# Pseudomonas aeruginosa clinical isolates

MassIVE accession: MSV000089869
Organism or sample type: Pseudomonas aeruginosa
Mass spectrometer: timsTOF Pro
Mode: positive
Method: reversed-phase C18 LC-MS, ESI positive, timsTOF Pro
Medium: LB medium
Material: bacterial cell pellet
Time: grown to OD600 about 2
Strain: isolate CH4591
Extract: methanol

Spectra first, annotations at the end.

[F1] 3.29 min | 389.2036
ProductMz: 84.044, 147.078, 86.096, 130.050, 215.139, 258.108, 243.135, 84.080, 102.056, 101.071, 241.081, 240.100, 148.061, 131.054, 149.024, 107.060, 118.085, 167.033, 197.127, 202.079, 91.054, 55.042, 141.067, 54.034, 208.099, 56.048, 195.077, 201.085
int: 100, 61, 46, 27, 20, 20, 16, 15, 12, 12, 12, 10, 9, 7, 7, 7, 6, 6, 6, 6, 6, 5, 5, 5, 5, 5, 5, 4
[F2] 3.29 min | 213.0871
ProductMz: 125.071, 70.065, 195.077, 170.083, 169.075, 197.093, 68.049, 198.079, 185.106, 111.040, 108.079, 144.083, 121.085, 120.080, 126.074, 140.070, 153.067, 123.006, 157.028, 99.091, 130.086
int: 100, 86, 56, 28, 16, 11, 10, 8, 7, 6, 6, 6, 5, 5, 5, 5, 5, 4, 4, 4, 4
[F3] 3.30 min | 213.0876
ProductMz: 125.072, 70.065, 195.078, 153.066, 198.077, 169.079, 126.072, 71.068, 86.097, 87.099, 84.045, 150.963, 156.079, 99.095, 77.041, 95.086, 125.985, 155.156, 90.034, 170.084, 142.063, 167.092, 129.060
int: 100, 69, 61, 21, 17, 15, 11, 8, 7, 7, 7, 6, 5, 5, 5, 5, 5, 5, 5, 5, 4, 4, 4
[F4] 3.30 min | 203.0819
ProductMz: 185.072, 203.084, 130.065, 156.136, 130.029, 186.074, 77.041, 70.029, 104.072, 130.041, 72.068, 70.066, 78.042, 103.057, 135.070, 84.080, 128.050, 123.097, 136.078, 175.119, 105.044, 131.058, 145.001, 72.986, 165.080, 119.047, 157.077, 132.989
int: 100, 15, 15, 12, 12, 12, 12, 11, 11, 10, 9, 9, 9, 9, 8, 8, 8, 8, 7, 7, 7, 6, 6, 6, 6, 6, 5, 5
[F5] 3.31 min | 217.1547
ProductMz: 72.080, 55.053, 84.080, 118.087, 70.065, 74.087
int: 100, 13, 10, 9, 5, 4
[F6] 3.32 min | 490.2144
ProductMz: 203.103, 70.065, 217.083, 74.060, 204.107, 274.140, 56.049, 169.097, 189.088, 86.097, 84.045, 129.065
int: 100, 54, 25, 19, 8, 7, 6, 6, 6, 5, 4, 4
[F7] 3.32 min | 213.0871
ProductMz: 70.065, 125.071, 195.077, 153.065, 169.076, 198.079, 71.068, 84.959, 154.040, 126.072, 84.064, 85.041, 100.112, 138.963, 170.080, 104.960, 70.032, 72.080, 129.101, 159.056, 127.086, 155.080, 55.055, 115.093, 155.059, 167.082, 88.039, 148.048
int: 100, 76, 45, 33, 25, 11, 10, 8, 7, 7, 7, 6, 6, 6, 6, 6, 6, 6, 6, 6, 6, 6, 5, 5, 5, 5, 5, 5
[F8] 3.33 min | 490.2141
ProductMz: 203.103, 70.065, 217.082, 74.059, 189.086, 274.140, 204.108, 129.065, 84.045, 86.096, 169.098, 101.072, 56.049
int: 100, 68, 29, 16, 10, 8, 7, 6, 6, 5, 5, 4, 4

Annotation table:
F1 (389.2036): C16H29N4O7+; most likely C16H28N4O7 as [M+H]+. No structure assigned. Confidence 0.95.
Ranked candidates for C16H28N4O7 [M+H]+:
  Leu-Glu-Gln, CC(C)CC(N)C(=O)NC(CCC(=O)O)C(=O)NC(CCC(N)=O)C(=O)O 8%
  Ile-Glu-Gln, CCC(C)C(N)C(=O)NC(CCC(=O)O)C(=O)NC(CCC(N)=O)C(=O)O 6%
  not listed 86%
Annotated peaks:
  m/z 54.034 C3H4N+
  m/z 84.044 C4H6NO+
  m/z 84.080 C5H10N+
  m/z 86.096 C5H12N+
  m/z 91.054 C7H7+
  m/z 101.071 C4H9N2O+
  m/z 102.056 C4H8NO2+
  m/z 107.060 C6H7N2+
  m/z 130.050 C5H8NO3+
  m/z 141.067 C6H9N2O2+
  m/z 148.061 C5H10NO4+
  m/z 149.024 C8H5O3+
  m/z 167.033 C8H7O4+
  m/z 195.077 C9H11N2O3+ (loss of C7H18N2O4)
  m/z 215.139 C10H19N2O3+ (loss of C6H10N2O4)
  m/z 241.081 C10H13N2O5+ (loss of C6H16N2O2)
  m/z 258.108 C10H16N3O5+ (loss of C6H13NO2)
F2 (213.0871): C9H13N2O4+; most likely C9H12N2O4 as [M+H]+. No structure assigned. Likely class: Carboxylic acids and derivatives.
Ranked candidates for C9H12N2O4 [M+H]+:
  O=C(O)CC1NC(=O)C2CCCN2C1=O 30%
  O=C(O)CC1NC(=O)N2CCCC2C1=O (in silico) 3%
  not listed 67%
Annotated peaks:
  m/z 68.049 C4H6N+ (loss of C5H7NO4)
  m/z 70.065 C4H8N+ (loss of C5H5NO4)
  m/z 99.091 C5H11N2+ (loss of C4H2O4)
  m/z 120.080 C8H10N+ (loss of CH3NO4)
  m/z 125.071 C6H9N2O+ (loss of C3H4O3)
  m/z 130.086 C6H12NO2+ (loss of C3HNO2)
  m/z 140.070 C7H10NO2+ (loss of C2H3NO2)
  m/z 153.067 C7H9N2O2+ (loss of C2H4O2)
  m/z 195.077 C9H11N2O3+ (loss of H2O)
F3 (213.0876): C9H13N2O4+; most likely C9H12N2O4 as [M+H]+. No structure assigned. Likely class: Carboxylic acids and derivatives.
Ranked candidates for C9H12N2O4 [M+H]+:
  O=C(O)CC1NC(=O)C2CCCN2C1=O 30%
  O=C(O)CC1NC(=O)N2CCCC2C1=O (in silico) 3%
  not listed 67%
Annotated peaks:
  m/z 70.065 C4H8N+ (loss of C5H5NO4)
  m/z 84.045 C4H6NO+ (loss of C5H7NO3)
  m/z 90.034 C6H4N+ (loss of C3H9NO4)
  m/z 95.086 C7H11+ (loss of C2H2N2O4)
  m/z 125.072 C6H9N2O+ (loss of C3H4O3)
  m/z 153.066 C7H9N2O2+ (loss of C2H4O2)
F4 (203.0819): C11H11N2O2+; most likely C11H10N2O2 as [M+H]+. No structure assigned. Confidence 0.90.
Ranked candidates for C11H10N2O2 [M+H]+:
  Vasicinone, O=c1c2ccccc2nc2n1CCC2O 35%
  3-[(E)-hydroxyiminomethyl]-6-methyl-1H-quinolin-2-one, Cc1ccc2[nH]c(=O)c(C=NO)cc2c1 4%
  not listed 61%
Annotated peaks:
  m/z 70.029 C3H4NO+ (loss of C8H7NO)
  m/z 128.050 C9H6N+ (loss of C2H5NO2)
  m/z 130.065 C9H8N+ (loss of C2H3NO2)
  m/z 157.077 C10H9N2+ (loss of CH2O2)
  m/z 185.072 C11H9N2O+ (loss of H2O)
F5 (217.1547): C10H21N2O3+; most likely C10H20N2O3 as [M+H]+. No structure assigned. Likely class: Carboxylic acids and derivatives.
Ranked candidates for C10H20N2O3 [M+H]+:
  Valylvaline, CC(C)C(N)C(=O)NC(C(=O)O)C(C)C 18%
  2-(2-aminopentanoylamino)-3-methylbutanoic acid, CCCC(N)C(=O)NC(C(=O)O)C(C)C 4%
  not listed 78%
Annotated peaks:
  m/z 70.065 C4H8N+ (loss of C6H13NO3)
  m/z 72.080 C4H10N+ (loss of C6H11NO3)
  m/z 84.080 C5H10N+ (loss of C5H11NO3)
  m/z 118.087 C5H12NO2+ (loss of C5H9NO)
F6 (490.2144): C19H32N5O10+; most likely C19H31N5O10 as [M+H]+. No structure assigned. Confidence 0.97.
Annotated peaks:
  m/z 56.049 C3H6N+
  m/z 70.065 C4H8N+
  m/z 74.060 C3H8NO+
  m/z 84.045 C4H6NO+
  m/z 86.097 C5H12N+
  m/z 129.065 C5H9N2O2+
  m/z 169.097 C8H13N2O2+
  m/z 189.088 C7H13N2O4+
  m/z 203.103 C8H15N2O4+
  m/z 217.083 C8H13N2O5+
  m/z 274.140 C11H20N3O5+
F7 (213.0871): C9H13N2O4+; most likely C9H12N2O4 as [M+H]+. No structure assigned. Likely class: Carboxylic acids and derivatives. Confidence 0.94.
Ranked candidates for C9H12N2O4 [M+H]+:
  O=C(O)CC1NC(=O)C2CCCN2C1=O 30%
  O=C(O)CC1NC(=O)N2CCCC2C1=O (in silico) 3%
  not listed 67%
Annotated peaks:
  m/z 55.055 C4H7+ (loss of C5H6N2O4)
  m/z 70.065 C4H8N+ (loss of C5H5NO4)
  m/z 88.039 C3H6NO2+ (loss of C6H7NO2)
  m/z 125.071 C6H9N2O+ (loss of C3H4O3)
  m/z 127.086 C6H11N2O+ (loss of C3H2O3)
  m/z 153.065 C7H9N2O2+ (loss of C2H4O2)
  m/z 159.056 C9H7N2O+ (loss of 3 H2O)
  m/z 167.082 C8H11N2O2+ (loss of CH2O2)
  m/z 195.077 C9H11N2O3+ (loss of H2O)
F8 (490.2141): C19H32N5O10+; most likely C19H31N5O10 as [M+H]+. No structure assigned. Likely class: Polypeptides. Confidence 0.97.
Annotated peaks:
  m/z 56.049 C3H6N+
  m/z 70.065 C4H8N+
  m/z 74.059 C3H8NO+
  m/z 84.045 C4H6NO+
  m/z 86.096 C5H12N+
  m/z 101.072 C4H9N2O+
  m/z 169.098 C8H13N2O2+
  m/z 203.103 C8H15N2O4+
  m/z 217.082 C8H13N2O5+
  m/z 274.140 C11H20N3O5+
